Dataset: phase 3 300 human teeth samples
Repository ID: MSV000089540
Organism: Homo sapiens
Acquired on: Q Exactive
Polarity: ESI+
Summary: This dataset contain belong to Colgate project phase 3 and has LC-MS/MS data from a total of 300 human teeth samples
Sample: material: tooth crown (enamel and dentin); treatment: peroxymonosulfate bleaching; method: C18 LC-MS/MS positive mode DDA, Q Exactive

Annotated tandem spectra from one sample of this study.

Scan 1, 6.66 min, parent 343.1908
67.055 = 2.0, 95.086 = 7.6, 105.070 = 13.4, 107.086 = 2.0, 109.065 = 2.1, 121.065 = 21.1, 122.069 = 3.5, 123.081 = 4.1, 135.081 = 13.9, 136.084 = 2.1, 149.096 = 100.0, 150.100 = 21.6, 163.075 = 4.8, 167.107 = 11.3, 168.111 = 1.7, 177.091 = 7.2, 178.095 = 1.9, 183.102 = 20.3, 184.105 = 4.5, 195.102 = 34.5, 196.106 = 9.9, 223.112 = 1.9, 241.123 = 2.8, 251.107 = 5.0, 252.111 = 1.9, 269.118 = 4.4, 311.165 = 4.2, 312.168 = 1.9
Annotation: Likely formula C21H26O4 ([M+H]+, ion C21H27O4+). Estimated probability 0.95.
Chance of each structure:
Cinerin ii, CC=CCC1=C(C)C(OC(=O)C2C(C=C(C)C(=O)OC)C2(C)C)CC1=O as [M+H-H2O]+ (0.15)
Trichoether B, CC=CC=CC=C(C=O)C(OCc1c(O)cccc1CCC)C(C)=O as [M+H]+ (0.07)
not listed (0.78)
Annotated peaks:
m/z 95.086 C7H11+
m/z 105.070 C8H9+
m/z 121.065 C8H9O+
m/z 135.081 C9H11O+
m/z 149.096 C10H13O+
m/z 163.075 C10H11O2+
m/z 167.107 C10H15O2+
m/z 177.091 C11H13O2+
m/z 183.102 C10H15O3+
m/z 195.102 C11H15O3+
m/z 269.118 C17H17O3+ (C4H10O lost)
m/z 311.165 C20H23O3+ (CH4O lost)

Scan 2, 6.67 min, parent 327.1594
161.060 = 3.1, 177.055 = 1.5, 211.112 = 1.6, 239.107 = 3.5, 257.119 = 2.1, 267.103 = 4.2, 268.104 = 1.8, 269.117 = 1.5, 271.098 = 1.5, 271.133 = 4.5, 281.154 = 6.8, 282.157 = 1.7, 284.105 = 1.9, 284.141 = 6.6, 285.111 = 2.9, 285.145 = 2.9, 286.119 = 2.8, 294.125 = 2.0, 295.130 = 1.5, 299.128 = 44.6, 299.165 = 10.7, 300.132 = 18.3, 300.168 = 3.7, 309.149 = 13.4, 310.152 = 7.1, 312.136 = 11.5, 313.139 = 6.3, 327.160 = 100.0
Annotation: Likely formula C20H22O4 ([M+H]+, ion C20H23O4+). Estimated probability 0.96.
Annotated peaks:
m/z 161.060 C10H9O2+
m/z 239.107 C16H15O2+ (C4H8O2 lost)
m/z 257.119 C16H17O3+ (C4H6O lost)
m/z 267.103 C17H15O3+ (C3H8O lost)
m/z 271.133 C17H19O3+ (C3H4O lost)
m/z 281.154 C19H21O2+ (CH2O2 lost)
m/z 284.141 C18H20O3+•
m/z 299.128 C18H19O4+ (C2H4 lost)
m/z 299.165 C19H23O3+ (CO lost)
m/z 309.149 C20H21O3+ (H2O lost)
m/z 312.136 C19H20O4+•
m/z 327.160 C20H23O4+ precursor

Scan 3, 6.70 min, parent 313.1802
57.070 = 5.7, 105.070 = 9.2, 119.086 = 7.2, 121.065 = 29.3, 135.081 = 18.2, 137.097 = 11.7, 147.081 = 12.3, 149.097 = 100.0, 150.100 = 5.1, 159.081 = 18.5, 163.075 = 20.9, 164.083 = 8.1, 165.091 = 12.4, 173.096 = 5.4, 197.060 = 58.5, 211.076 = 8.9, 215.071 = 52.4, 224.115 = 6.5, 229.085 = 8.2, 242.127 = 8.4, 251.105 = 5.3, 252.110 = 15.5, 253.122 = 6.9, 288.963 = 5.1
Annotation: Likely formula C20H24O3 ([M+H]+, ion C20H25O3+). Estimated probability 0.92.
Annotated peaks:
m/z 57.070 C4H9+
m/z 105.070 C8H9+
m/z 119.086 C9H11+
m/z 121.065 C8H9O+
m/z 135.081 C9H11O+
m/z 137.097 C9H13O+
m/z 147.081 C10H11O+
m/z 149.097 C10H13O+
m/z 159.081 C11H11O+
m/z 163.075 C10H11O2+
m/z 165.091 C10H13O2+
m/z 173.096 C12H13O+
m/z 197.060 C13H9O2+
m/z 211.076 C14H11O2+
m/z 215.071 C13H11O3+ (C7H14 lost)

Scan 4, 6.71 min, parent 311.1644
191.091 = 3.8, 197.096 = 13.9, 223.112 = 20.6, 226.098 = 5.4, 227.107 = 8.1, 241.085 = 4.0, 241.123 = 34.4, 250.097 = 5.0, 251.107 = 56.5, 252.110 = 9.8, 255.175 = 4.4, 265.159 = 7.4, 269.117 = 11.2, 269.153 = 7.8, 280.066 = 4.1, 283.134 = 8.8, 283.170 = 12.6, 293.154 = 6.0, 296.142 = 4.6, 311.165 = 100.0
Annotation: Ion formula C20H23O3+; adduct and structure open. Estimated probability 1.00.
Annotated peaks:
m/z 197.096 C14H13O+
m/z 223.112 C16H15O+ (C4H8O2 lost)
m/z 227.107 C15H15O2+ (C5H8O lost)
m/z 241.123 C16H17O2+ (C4H6O lost)
m/z 251.107 C17H15O2+ (C3H8O lost)
m/z 255.175 C18H23O+ (C2O2 lost)
m/z 265.159 C19H21O+ (CH2O2 lost)
m/z 269.117 C17H17O3+ (C3H6 lost)
m/z 269.153 C18H21O2+ (C2H2O lost)
m/z 283.134 C18H19O3+ (C2H4 lost)
m/z 283.170 C19H23O2+ (CO lost)
m/z 293.154 C20H21O2+ (H2O lost)
m/z 311.165 C20H23O3+ precursor

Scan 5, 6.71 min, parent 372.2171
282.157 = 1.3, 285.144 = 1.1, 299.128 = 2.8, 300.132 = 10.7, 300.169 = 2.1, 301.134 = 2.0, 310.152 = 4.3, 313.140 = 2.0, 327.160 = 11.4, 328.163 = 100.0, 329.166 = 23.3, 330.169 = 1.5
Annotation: Unknown.

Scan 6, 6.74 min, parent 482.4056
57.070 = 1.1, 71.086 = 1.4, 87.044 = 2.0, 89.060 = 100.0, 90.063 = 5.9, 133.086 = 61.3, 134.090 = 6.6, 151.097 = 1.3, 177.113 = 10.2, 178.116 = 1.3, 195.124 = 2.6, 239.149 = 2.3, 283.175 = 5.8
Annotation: Likely formula C25H52O7 ([M+NH4]+, ion C25H56NO7+). Likely class: Organooxygen compounds. Estimated probability 0.96.
Chance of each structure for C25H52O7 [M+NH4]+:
CCCCCCCCCCCCCOCCOCCOCCOCCOCCOCCO (0.38)
not listed (0.62)
Annotated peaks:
m/z 283.175 C12H27O7+

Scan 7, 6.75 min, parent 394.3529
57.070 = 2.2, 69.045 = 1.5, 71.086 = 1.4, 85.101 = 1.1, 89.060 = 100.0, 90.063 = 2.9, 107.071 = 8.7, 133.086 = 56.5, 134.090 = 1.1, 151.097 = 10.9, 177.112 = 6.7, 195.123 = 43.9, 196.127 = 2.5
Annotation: Likely formula C21H44O5 ([M+NH4]+, ion C21H48NO5+). Likely class: Organooxygen compounds. Estimated probability 0.98.
Chance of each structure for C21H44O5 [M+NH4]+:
2-[2-[2-(2-tridecoxyethoxy)ethoxy]ethoxy]ethanol, CCCCCCCCCCCCCOCCOCCOCCOCCO (0.13)
2-[2-[2-(2-tridecan-7-yloxyethoxy)ethoxy]ethoxy]ethanol, CCCCCCC(CCCCCC)OCCOCCOCCOCCO (0.06)
CCCCCCCCCCCC(C)OCCOCCOCCOCCO (in silico) (0.04)
not listed (0.77)
Annotated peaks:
m/z 107.071 C4H11O3+
m/z 151.097 C6H15O4+
m/z 195.123 C8H19O5+

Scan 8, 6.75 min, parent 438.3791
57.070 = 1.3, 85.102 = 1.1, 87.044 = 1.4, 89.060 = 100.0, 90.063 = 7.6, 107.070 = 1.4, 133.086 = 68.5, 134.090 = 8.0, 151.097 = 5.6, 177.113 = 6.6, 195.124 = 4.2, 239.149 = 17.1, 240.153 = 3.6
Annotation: Likely formula C23H48O6 ([M+NH4]+, ion C23H52NO6+). Likely class: Organooxygen compounds. Estimated probability 0.90.
Chance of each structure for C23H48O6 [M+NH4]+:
2-[2-[2-[2-(2-tridecoxyethoxy)ethoxy]ethoxy]ethoxy]ethanol, CCCCCCCCCCCCCOCCOCCOCCOCCOCCO (0.13)
CCCCCCCCCCCC(C)OCCOCCOCCOCCOCCO (in silico) (0.08)
CCCCCCCC(CCCCC)OCCOCCOCCOCCOCCO (0.03)
not listed (0.76)
Annotated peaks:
m/z 151.097 C6H15O4+
m/z 195.124 C8H19O5+
m/z 239.149 C10H23O6+

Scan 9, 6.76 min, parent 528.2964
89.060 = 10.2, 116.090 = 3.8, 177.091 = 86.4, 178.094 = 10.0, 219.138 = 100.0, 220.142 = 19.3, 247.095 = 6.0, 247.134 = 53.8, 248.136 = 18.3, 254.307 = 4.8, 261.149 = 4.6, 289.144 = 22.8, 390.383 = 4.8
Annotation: Not annotated.

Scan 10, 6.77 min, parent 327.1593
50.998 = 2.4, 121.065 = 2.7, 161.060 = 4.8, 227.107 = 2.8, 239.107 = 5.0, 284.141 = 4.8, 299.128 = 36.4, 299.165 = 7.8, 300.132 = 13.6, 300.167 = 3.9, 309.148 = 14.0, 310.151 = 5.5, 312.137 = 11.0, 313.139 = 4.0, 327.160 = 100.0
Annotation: Likely formula C20H22O4 ([M+H]+, ion C20H23O4+). Estimated probability 0.94.
Annotated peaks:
m/z 121.065 C8H9O+
m/z 161.060 C10H9O2+
m/z 227.107 C15H15O2+
m/z 239.107 C16H15O2+ (C4H8O2 lost)
m/z 284.141 C18H20O3+•
m/z 299.128 C18H19O4+ (C2H4 lost)
m/z 299.165 C19H23O3+ (CO lost)
m/z 309.148 C20H21O3+ (H2O lost)
m/z 312.137 C19H20O4+•
m/z 327.160 C20H23O4+ precursor

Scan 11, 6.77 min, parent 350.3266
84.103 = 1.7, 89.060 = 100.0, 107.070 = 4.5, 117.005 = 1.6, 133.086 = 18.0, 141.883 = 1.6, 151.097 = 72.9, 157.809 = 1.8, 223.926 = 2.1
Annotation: Likely formula C19H40O4 ([M+NH4]+, ion C19H44NO4+). Likely class: Organooxygen compounds. Estimated probability 0.94.
Chance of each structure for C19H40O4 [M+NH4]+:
2-[2-(2-tridecoxyethoxy)ethoxy]ethanol, CCCCCCCCCCCCCOCCOCCOCCO (0.50)
2-[2-(2-tridecan-2-yloxyethoxy)ethoxy]ethanol, CCCCCCCCCCCC(C)OCCOCCOCCO (0.09)
not listed (0.41)
Annotated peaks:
m/z 107.070 C4H11O3+
m/z 151.097 C6H15O4+

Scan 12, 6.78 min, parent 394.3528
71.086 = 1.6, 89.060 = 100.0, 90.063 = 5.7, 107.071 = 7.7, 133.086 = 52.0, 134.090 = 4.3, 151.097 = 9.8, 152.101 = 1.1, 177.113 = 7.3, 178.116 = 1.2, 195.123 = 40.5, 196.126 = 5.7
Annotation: Likely formula C21H44O5 ([M+NH4]+, ion C21H48NO5+). Likely class: Organooxygen compounds. Estimated probability 0.98.
Chance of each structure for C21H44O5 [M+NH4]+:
2-[2-[2-(2-tridecoxyethoxy)ethoxy]ethoxy]ethanol, CCCCCCCCCCCCCOCCOCCOCCOCCO (0.13)
2-[2-[2-(2-tridecan-7-yloxyethoxy)ethoxy]ethoxy]ethanol, CCCCCCC(CCCCCC)OCCOCCOCCOCCO (0.06)
CCCCCCCCCCCC(C)OCCOCCOCCOCCO (in silico) (0.04)
not listed (0.77)
Annotated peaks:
m/z 107.071 C4H11O3+
m/z 151.097 C6H15O4+
m/z 195.123 C8H19O5+

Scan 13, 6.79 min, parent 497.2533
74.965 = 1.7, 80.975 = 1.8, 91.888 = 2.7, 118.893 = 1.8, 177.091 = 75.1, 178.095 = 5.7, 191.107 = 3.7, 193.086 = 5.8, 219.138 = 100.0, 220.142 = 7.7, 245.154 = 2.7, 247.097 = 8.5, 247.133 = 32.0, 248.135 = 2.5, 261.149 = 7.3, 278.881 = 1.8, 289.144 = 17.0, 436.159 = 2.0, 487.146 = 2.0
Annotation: No confident match or formula.

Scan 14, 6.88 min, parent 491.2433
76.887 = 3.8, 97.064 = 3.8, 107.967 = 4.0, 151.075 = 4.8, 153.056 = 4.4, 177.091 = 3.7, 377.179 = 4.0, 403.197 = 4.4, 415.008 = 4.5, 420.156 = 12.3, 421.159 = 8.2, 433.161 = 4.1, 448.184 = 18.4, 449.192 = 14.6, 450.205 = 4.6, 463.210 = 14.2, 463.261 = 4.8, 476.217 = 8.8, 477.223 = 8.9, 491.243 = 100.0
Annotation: Unassigned.

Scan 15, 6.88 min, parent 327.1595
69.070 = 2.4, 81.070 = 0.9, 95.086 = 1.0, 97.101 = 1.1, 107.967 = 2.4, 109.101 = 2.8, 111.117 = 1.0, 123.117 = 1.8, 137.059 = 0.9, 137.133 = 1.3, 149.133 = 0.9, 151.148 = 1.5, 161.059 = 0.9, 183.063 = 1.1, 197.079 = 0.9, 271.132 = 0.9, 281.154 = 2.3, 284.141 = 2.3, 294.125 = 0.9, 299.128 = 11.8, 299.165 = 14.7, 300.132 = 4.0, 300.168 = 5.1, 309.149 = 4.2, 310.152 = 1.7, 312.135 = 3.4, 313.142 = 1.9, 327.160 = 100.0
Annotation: Likely formula C20H22O4 ([M+H]+, ion C20H23O4+). Estimated probability 0.90.
Chance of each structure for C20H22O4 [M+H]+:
Uncinatone, CC1=C(C)C2=CC(=O)c3c(O)c4c(c(O)c3C2(C)CC1)OC(C)C4 (0.10)
garveatin B, CCc1c(C)cc2cc3c(c(O)c2c1O)C(=O)C(C)=C(O)C3(C)C (0.04)
not listed (0.86)
Annotated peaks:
m/z 69.070 C5H9+
m/z 81.070 C6H9+
m/z 95.086 C7H11+
m/z 97.101 C7H13+
m/z 109.101 C8H13+
m/z 111.117 C8H15+
m/z 123.117 C9H15+
m/z 137.133 C10H17+
m/z 149.133 C11H17+
m/z 161.059 C10H9O2+
m/z 281.154 C19H21O2+ (CH2O2 lost)
m/z 284.141 C18H20O3+•
m/z 299.128 C18H19O4+ (C2H4 lost)
m/z 299.165 C19H23O3+ (CO lost)
m/z 309.149 C20H21O3+ (H2O lost)
m/z 312.135 C19H20O4+•
m/z 327.160 C20H23O4+ precursor

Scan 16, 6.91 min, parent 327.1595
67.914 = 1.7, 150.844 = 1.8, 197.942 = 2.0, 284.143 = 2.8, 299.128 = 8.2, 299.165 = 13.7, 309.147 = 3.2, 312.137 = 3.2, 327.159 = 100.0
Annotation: Likely formula C20H22O4 ([M+H]+, ion C20H23O4+). Estimated probability 0.88.
Chance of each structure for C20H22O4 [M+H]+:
Uncinatone, CC1=C(C)C2=CC(=O)c3c(O)c4c(c(O)c3C2(C)CC1)OC(C)C4 (0.10)
not listed (0.90)
Annotated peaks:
m/z 284.143 C18H20O3+•
m/z 299.128 C18H19O4+ (C2H4 lost)
m/z 299.165 C19H23O3+ (CO lost)
m/z 312.137 C19H20O4+•
m/z 327.159 C20H23O4+ precursor

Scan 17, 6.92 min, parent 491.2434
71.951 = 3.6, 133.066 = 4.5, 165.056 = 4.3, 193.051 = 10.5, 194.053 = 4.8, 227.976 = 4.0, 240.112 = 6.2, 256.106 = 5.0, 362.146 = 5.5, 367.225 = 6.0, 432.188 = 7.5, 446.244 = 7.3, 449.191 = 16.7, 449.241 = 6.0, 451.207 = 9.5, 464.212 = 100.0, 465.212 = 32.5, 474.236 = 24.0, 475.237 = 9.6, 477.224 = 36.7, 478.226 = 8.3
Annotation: Unknown.

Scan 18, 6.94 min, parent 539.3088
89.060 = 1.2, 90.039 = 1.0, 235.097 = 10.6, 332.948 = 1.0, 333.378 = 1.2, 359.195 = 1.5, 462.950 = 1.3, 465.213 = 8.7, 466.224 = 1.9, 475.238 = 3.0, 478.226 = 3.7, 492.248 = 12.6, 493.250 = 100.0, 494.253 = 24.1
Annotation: Not annotated.

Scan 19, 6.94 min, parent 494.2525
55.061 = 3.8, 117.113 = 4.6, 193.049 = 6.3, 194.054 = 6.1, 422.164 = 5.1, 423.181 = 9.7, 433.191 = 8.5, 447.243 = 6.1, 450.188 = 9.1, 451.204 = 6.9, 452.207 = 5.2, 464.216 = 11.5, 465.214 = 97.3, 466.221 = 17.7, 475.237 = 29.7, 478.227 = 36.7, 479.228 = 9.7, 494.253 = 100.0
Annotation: No annotation.

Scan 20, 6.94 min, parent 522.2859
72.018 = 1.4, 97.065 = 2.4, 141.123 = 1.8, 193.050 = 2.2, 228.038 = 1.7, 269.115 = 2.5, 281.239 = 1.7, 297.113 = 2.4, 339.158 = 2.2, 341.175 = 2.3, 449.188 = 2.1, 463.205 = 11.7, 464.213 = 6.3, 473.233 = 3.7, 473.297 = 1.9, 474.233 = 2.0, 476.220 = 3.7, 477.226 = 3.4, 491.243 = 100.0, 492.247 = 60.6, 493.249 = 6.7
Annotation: Not annotated.
